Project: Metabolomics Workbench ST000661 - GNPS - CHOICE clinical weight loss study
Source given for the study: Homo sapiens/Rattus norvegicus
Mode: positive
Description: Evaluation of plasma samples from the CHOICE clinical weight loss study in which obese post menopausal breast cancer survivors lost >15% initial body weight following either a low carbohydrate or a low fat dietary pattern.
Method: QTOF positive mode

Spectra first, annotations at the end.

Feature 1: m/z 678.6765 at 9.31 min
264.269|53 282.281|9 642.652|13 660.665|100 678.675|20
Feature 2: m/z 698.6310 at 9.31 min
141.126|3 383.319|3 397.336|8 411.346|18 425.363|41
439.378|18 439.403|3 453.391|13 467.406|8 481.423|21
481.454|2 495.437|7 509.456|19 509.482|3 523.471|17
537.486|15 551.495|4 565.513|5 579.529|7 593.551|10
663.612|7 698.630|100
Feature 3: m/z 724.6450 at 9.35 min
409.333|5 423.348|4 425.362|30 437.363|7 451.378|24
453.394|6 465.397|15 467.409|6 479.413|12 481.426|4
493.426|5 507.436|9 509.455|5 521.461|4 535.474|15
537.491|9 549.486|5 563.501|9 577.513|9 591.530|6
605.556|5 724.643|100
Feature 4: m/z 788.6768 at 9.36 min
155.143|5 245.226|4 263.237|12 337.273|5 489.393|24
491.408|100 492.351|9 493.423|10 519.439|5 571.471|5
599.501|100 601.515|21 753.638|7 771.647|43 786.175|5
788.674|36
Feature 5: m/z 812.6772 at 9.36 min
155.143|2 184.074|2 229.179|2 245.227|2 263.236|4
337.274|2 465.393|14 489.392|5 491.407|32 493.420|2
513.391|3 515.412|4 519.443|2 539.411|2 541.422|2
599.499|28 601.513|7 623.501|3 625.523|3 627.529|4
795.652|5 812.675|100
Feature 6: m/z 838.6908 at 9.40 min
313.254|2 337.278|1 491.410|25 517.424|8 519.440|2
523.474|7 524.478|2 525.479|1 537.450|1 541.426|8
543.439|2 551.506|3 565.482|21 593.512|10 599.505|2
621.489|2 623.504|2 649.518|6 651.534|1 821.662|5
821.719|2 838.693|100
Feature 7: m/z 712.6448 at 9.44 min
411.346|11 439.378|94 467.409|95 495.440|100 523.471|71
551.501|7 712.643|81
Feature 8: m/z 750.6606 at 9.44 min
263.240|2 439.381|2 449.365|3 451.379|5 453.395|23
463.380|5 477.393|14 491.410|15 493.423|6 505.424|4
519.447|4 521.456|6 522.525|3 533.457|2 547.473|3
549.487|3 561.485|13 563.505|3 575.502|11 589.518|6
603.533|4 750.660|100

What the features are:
1 (678.6765): ceramide; Cer 18:1;O2/26:0; C44H87NO3; [M+H]+.
Peak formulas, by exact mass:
  264.269 C18H34N+
  282.281 C18H36NO+
  642.652 C44H84NO+ loss of 2 H2O
  660.665 C44H86NO2+ loss of H2O
  678.675 C44H88NO3+ (precursor)
2 (698.6310): Lipid: TG 39:0 (C42H80O6, [M+NH4]+).
Peak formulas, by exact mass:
  411.346 C25H47O4+
  425.363 C26H49O4+
  439.378 C27H51O4+
  509.456 C32H61O4+
  523.471 C33H63O4+
  537.486 C34H65O4+
  593.551 C38H73O4+
  698.630 C42H84NO6+ (precursor)
3 (724.6450): [M+NH4]+ of TG 41:1, C44H82O6 (rule-based lipid annotation). Sum composition; the individual chains are not resolved.
Peak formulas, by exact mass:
  409.333 C25H45O4+
  423.348 C26H47O4+
  425.362 C26H49O4+
  437.363 C27H49O4+
  451.378 C28H51O4+
  453.394 C28H53O4+
  465.397 C29H53O4+
  467.409 C29H55O4+
  481.426 C30H57O4+
  493.426 C31H57O4+
  509.455 C32H61O4+
  535.474 C34H63O4+
  537.491 C34H65O4+
  549.486 C35H65O4+
  563.501 C36H67O4+
  605.556 C42H71NO+•
  724.643 C44H86NO6+ (precursor)
4 (788.6768): Lipid: TG 46:4 (C49H86O6, [M+NH4]+).
Peak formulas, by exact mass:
  155.143 C10H19O+
  245.226 C18H29+
  263.237 C18H31O+
  337.273 C21H37O3+
  489.393 C31H53O4+
  491.408 C31H55O4+
  493.423 C31H57O4+
  519.439 C33H59O4+
  571.471 C37H63O4+
  599.501 C39H67O4+
  753.638 C49H85O5+ loss of H2O + NH3
  771.647 C49H87O6+ loss of NH3
  788.674 C49H90NO6+ (precursor)
5 (812.6772): Lipid: TG 48:6 (C51H86O6, [M+NH4]+). Only the total of carbons and double bonds is known.
Peak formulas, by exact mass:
  155.143 C10H19O+
  229.179 C13H25O3+
  245.227 C18H29+
  337.274 C21H37O3+
  465.393 C29H53O4+
  489.392 C31H53O4+
  515.412 C33H55O4+
  519.443 C33H59O4+
  539.411 C35H55O4+
  623.501 C41H67O4+
  625.523 C41H69O4+
  795.652 C51H87O6+ loss of NH3
  812.675 C51H90NO6+ (precursor)
6 (838.6908): Lipid: TG 50:7 (C53H88O6, [M+NH4]+). Only the total of carbons and double bonds is known.
Peak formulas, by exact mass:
  313.254 C22H33O+
  491.410 C31H55O4+
  517.424 C33H57O4+
  519.440 C33H59O4+
  523.474 C33H63O4+
  537.450 C33H61O5+
  541.426 C35H57O4+
  543.439 C35H59O4+
  551.506 C35H67O4+
  565.482 C35H65O5+
  593.512 C37H69O5+
  599.505 C39H67O4+
  621.489 C41H65O4+
  623.504 C41H67O4+
  649.518 C43H69O4+
  651.534 C43H71O4+
  838.693 C53H92NO6+ (precursor)
7 (712.6448): triacylglycerol; TG 40:0; C43H82O6; [M+NH4]+.
Peak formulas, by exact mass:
  411.346 C25H47O4+
  439.378 C27H51O4+
  467.409 C29H55O4+
  495.440 C31H59O4+
  523.471 C33H63O4+
  551.501 C35H67O4+
  712.643 C43H86NO6+ (precursor)
8 (750.6606): triacylglycerol; TG 43:2; C46H84O6; [M+NH4]+.
Peak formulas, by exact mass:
  439.381 C27H51O4+
  449.365 C28H49O4+
  451.379 C28H51O4+
  453.395 C28H53O4+
  463.380 C29H51O4+
  477.393 C30H53O4+
  491.410 C31H55O4+
  493.423 C31H57O4+
  505.424 C32H57O4+
  521.456 C33H61O4+
  522.525 C34H68NO2+
  533.457 C34H61O4+
  547.473 C35H63O4+
  549.487 C35H65O4+
  561.485 C36H65O4+
  563.505 C36H67O4+
  575.502 C37H67O4+
  589.518 C38H69O4+
  603.533 C39H71O4+
  750.660 C46H88NO6+ (precursor)
